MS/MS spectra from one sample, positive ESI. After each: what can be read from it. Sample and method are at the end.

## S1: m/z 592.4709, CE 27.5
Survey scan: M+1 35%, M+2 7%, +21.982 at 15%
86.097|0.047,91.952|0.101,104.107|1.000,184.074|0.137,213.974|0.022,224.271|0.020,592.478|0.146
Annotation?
[M+H]+ of LPC O-24:1, C32H66NO6P. Retention 391 s.

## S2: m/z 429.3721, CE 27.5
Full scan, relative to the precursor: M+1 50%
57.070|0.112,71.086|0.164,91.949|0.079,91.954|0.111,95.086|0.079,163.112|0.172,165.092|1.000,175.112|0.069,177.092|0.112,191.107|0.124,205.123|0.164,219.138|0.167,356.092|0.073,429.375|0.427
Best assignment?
The ion is C29H49O2+. Likely class: Prenol lipids. Retention 416 s.
Candidates for C29H48O2 [M+H]+, with the chance of each: Cc1c(C)c2c(c(C)c1O)C=CC(C)(CCCC(C)CCCC(C)CCCC(C)C)O2 (27%); C=C(C)C(CCC(C)CCCC(C)C)CCC1(C)CCc2c(C)c(O)c(C)c(C)c2O1 (4%); something else (69%)

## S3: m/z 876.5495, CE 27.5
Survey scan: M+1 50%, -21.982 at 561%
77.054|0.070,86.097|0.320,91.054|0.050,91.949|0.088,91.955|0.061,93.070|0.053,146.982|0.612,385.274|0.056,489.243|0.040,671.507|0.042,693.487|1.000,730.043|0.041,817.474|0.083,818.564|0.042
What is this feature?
Likely formula C50H80NO8P ([M+Na]+, ion C50H80NNaO8P+). Likely class: Glycerophospholipids. Retention 419 s.

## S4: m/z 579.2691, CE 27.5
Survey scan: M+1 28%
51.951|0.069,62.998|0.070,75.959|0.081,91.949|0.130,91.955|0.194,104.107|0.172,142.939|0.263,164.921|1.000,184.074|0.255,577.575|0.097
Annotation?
Unknown. Retention 306 s.

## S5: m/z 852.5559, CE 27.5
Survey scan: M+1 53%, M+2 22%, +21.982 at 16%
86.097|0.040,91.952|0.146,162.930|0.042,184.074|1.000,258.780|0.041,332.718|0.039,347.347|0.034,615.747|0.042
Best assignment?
Level 3: PC 42:11 | C50H78NO8P | [M+H]+. Sum composition; the individual chains are not resolved. Retention 377 s.

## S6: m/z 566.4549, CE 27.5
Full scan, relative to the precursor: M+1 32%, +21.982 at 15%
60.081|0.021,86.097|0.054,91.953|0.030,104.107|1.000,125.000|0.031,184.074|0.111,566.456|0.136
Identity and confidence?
The ion is C30H65NO6P+. Likely class: Glycerophospholipids. Retention 402 s.

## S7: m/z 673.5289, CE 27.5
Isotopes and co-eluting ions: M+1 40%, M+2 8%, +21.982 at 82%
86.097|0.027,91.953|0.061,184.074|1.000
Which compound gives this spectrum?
Level 3: SM 32:2;O2 | C37H73N2O6P | [M+H]+. Sum composition; the individual chains are not resolved. Retention 350 s.

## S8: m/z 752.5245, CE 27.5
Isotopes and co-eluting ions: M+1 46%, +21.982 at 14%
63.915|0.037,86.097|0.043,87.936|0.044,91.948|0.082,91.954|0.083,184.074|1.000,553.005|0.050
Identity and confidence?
Lipid: PC 34:5 (C42H74NO8P, [M+H]+). Only the total of carbons and double bonds is known. Retention 388 s.

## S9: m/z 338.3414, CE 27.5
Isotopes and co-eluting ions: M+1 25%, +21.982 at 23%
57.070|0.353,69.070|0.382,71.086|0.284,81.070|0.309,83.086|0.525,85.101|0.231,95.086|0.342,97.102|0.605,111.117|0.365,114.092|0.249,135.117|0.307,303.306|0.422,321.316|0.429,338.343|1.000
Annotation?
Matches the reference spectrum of FA 22:1 amide: C22H43NO, ion [M+H]+. The chain is known only by its carbons and double bonds. (fatty acid amide). Retention 346 s.

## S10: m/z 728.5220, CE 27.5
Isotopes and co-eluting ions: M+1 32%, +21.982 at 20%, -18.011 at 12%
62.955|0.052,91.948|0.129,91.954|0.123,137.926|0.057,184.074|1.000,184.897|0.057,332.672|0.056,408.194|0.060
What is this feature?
Level 3: PC 32:3 | C40H74NO8P | [M+H]+. Only the total of carbons and double bonds is known. Retention 418 s.

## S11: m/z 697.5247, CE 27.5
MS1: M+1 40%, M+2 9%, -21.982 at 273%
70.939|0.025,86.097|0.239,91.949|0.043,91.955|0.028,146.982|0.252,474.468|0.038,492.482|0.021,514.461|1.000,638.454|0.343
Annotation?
[M+Na]+ of SM 32:1;O2, C37H75N2O6P. Retention 415 s.

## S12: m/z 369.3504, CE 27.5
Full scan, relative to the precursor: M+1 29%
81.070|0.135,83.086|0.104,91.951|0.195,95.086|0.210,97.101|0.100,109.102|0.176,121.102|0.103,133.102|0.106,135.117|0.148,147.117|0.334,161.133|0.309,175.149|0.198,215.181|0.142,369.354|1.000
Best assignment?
The ion is C27H45+. Likely class: Steroids and steroid derivatives. Retention 304 s.

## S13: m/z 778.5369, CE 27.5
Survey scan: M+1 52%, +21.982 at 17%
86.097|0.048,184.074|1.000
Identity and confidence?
Likely formula C44H76NO8P ([M+H]+, ion C44H77NO8P+). Likely class: Glycerophospholipids. Retention 421 s.

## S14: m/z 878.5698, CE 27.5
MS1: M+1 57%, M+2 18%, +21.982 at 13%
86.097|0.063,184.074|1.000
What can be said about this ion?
Level 3: PC 44:12 | C52H80NO8P | [M+H]+. Only the total of carbons and double bonds is known. Retention 406 s.

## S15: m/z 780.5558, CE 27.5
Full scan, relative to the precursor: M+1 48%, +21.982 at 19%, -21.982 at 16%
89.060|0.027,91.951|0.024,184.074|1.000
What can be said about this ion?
Fragments are those of a phosphatidylcholine. Mass fits PC 36:5, C44H78NO8P, as [M+H]+. Sum composition; the individual chains are not resolved. Retention 367 s.

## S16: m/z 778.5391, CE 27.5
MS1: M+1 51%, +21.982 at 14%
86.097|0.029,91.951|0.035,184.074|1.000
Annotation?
Level 3: PC 36:6 | C44H76NO8P | [M+H]+. Retention 399 s.

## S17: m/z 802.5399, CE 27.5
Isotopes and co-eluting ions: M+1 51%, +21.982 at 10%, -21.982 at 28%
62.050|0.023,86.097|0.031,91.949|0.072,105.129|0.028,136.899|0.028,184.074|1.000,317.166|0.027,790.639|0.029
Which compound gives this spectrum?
phosphatidylcholine; PC 38:8; C46H76NO8P; [M+H]+. Retention 388 s.

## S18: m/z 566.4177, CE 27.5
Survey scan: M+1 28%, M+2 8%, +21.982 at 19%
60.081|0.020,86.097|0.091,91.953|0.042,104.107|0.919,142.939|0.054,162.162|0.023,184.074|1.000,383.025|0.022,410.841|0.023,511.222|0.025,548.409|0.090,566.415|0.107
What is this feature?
lysophosphatidylcholine; LPC 21:0; C29H60NO7P; [M+H]+. The spectrum gives chain length, not branching or attachment site. Retention 322 s.

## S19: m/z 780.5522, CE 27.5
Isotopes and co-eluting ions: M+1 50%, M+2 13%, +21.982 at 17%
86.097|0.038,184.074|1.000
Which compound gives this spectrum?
Likely formula C44H78NO8P ([M+H]+, ion C44H79NO8P+). Likely class: Glycerophospholipids. Retention 421 s.

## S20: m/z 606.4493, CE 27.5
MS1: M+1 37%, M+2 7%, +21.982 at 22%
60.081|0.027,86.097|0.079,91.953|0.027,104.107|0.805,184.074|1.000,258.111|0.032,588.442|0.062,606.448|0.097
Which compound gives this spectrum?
LPC 24:1, C32H64NO7P, [M+H]+; lysophosphatidylcholine by its class-specific fragments. Retention 356 s.

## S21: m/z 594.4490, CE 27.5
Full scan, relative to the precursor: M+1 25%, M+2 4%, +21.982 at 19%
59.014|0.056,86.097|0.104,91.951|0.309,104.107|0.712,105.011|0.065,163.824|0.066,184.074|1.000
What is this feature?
lysophosphatidylcholine; LPC 23:0; C31H64NO7P; [M+H]+. Branching and the place of the chain on the backbone are not determined. Retention 412 s.

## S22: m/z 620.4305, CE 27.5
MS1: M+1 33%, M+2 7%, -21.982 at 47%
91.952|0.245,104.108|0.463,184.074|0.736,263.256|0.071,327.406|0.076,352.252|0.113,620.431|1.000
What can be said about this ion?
Level 3: PC 24:1 | C32H62NO8P | [M+H]+. Retention 394 s.

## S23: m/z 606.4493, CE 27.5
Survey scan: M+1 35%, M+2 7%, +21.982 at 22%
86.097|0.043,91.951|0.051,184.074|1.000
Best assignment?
Likely formula C32H64NO7P ([M+H]+, ion C32H65NO7P+). Likely class: Glycerophospholipids. Retention 333 s.

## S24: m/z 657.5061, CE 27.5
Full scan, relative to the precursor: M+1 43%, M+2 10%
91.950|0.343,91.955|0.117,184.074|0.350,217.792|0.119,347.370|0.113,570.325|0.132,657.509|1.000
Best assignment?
No confident match or formula. Retention 416 s.

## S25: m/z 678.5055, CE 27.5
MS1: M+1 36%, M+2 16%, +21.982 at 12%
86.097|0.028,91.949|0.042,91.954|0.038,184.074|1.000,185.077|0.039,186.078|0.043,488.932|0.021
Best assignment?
Lipid: PC 28:0 (C36H72NO8P, [M+H]+). Sum composition; the individual chains are not resolved. Retention 420 s.

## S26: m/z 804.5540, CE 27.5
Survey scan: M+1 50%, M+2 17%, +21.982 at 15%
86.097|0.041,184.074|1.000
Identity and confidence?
Likely formula C46H78NO8P ([M+H]+, ion C46H79NO8P+). Likely class: Glycerophospholipids. Retention 410 s.

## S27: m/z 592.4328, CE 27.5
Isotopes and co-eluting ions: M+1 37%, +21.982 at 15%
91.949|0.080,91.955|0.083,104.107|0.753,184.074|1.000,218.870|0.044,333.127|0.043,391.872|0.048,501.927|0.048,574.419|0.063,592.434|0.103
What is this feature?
Fragments are those of a lysophosphatidylcholine. Mass fits LPC 23:1, C31H62NO7P, as [M+H]+. The chain is known only by its carbons and double bonds. Retention 317 s.

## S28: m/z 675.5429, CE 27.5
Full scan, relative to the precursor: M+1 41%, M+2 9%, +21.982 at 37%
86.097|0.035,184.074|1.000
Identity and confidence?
Likely formula C37H75N2O6P ([M+H]+, ion C37H76N2O6P+). Retention 415 s.

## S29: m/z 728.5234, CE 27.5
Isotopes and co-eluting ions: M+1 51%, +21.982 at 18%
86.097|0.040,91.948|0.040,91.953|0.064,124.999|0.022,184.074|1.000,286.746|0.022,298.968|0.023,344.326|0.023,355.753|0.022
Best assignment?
Fragments are those of a phosphatidylcholine. Mass fits PC 32:3, C40H74NO8P, as [M+H]+. Retention 395 s.

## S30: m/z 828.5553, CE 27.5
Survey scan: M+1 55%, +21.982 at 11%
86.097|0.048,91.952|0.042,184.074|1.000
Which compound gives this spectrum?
Fragments are those of a phosphatidylcholine. Mass fits PC 40:9, C48H78NO8P, as [M+H]+. Only the total of carbons and double bonds is known. Retention 387 s.

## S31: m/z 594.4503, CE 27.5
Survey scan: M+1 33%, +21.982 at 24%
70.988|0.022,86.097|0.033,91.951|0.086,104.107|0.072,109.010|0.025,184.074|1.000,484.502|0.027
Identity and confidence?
Lipid: LPC 23:0 (C31H64NO7P, [M+H]+). Branching and the place of the chain on the backbone are not determined. Retention 380 s.

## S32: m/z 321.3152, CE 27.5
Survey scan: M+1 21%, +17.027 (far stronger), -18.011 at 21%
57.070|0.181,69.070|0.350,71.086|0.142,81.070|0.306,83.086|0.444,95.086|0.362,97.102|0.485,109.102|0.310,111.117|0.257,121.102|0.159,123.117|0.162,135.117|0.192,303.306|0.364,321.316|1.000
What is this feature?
The ion is C22H41O+. Likely class: Fatty Acyls. Retention 350 s.

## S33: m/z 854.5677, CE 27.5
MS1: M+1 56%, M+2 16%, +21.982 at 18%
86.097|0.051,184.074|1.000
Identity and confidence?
[M+H]+ of PC 42:10, C50H80NO8P. Retention 419 s.

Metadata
Organism or sample type: Mus musculus
MS platform: Thermo Q Exactive Orbitrap
Treatment: vehicle
Medium: control diet
Material: blood plasma
This injection: diet: ctrl
Title: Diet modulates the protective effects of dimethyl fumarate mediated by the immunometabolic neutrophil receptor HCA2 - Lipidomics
